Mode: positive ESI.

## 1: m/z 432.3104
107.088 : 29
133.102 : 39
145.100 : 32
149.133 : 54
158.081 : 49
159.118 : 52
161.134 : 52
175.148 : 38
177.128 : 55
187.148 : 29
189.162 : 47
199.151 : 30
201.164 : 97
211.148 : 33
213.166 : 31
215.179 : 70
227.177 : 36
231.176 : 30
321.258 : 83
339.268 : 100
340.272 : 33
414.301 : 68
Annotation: The ion is C26H42NO4+. Elutes at 5.3 min.

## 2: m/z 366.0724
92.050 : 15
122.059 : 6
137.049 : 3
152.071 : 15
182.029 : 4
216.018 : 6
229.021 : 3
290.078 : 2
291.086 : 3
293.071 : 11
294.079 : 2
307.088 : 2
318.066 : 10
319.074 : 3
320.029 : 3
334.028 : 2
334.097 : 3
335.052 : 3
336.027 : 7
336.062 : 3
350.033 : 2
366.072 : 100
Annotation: The ion is C16H14F2N3O3S+. Elutes at 3.8 min.
Candidates, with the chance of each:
Pantoprazole, COc1ccnc(CS(=O)c2nc3cc(OC(F)F)ccc3[nH]2)c1OC as [M+H-H2O]+ 0.30
COc1ccnc(CSc2nc3cc4c(cc3[nH]2)OC4(F)F)c1OC as [M+H]+ (in silico) 0.04
none of these 0.66

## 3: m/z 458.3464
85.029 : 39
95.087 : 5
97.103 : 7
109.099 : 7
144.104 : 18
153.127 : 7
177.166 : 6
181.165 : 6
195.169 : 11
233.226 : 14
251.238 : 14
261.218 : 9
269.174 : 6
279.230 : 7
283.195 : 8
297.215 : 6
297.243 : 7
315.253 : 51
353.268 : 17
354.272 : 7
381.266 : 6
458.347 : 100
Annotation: The ion is C25H48NO6+. Elutes at 5.7 min.

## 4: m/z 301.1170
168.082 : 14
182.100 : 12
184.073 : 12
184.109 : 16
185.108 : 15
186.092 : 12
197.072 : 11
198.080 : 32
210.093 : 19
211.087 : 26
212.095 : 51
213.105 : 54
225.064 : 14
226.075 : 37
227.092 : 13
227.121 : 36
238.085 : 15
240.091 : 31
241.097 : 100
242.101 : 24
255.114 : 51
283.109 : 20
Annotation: Ion C16H17N2O4+, likely [M+H]+ of C16H16N2O4; structure open. Elutes at 3.9 min.

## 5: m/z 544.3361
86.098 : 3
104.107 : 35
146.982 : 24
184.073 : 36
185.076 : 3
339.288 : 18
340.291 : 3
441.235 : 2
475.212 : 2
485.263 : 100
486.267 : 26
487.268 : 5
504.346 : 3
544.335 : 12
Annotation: Fragments: 485.263 C23H43NaO7P+, 146.982 C2H5NaO4P+, 104.107 C5H14NO+. The ion is C26H52NNaO7P+. Class: Glycerophospholipids. Elutes at 6.7 min.

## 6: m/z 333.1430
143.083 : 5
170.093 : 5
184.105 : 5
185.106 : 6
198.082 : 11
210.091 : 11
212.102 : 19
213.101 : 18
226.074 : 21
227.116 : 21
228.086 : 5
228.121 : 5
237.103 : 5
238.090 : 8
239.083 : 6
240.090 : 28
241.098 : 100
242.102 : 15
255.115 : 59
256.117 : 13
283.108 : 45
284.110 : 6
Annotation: Fragments: 283.108 C16H15N2O3+, 255.115 C15H15N2O2+, 241.098 C14H13N2O2+, 239.083 C14H11N2O2+, 213.101 C13H13N2O+, 210.091 C14H12NO+. Ion C17H21N2O5+, likely [M+H]+ of C17H20N2O5; structure open. Elutes at 3.9 min.

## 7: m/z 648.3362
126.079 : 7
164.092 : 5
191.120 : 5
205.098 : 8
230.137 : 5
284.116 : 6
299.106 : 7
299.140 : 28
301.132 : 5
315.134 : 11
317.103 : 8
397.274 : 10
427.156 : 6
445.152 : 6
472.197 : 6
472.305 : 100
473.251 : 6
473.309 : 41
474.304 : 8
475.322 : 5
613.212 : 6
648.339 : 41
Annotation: Ion C32H51NNaO11+, likely [M+Na]+ of C32H51NO11; structure open. Elutes at 4.9 min.
Candidates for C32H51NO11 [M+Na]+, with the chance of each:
Glycochenodeoxycholic acid 3-glucuronide, CC(CCC(=O)NCC(=O)O)C1CCC2C3C(O)CC4CC(OC5OC(C(=O)O)C(O)C(O)C5O)CCC4(C)C3CCC12C 0.25
CC(CCC(=O)NCC(=O)O)C1CCC2C3CCC4CC(OC5OC(C(=O)O)C(O)C(O)C5O)CCC4(C)C3CC(O)C12C (in silico) 0.06
none of these 0.69

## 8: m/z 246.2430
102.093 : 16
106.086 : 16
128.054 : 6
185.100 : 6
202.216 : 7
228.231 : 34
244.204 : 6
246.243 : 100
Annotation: The ion is C14H32NO2+. Class: Fatty Acyls. Elutes at 4.5 min.

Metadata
Organism: Homo sapiens
Instrument: maXis
Sample: material: plasma
Data set: S aureus infection biomarkers
Repository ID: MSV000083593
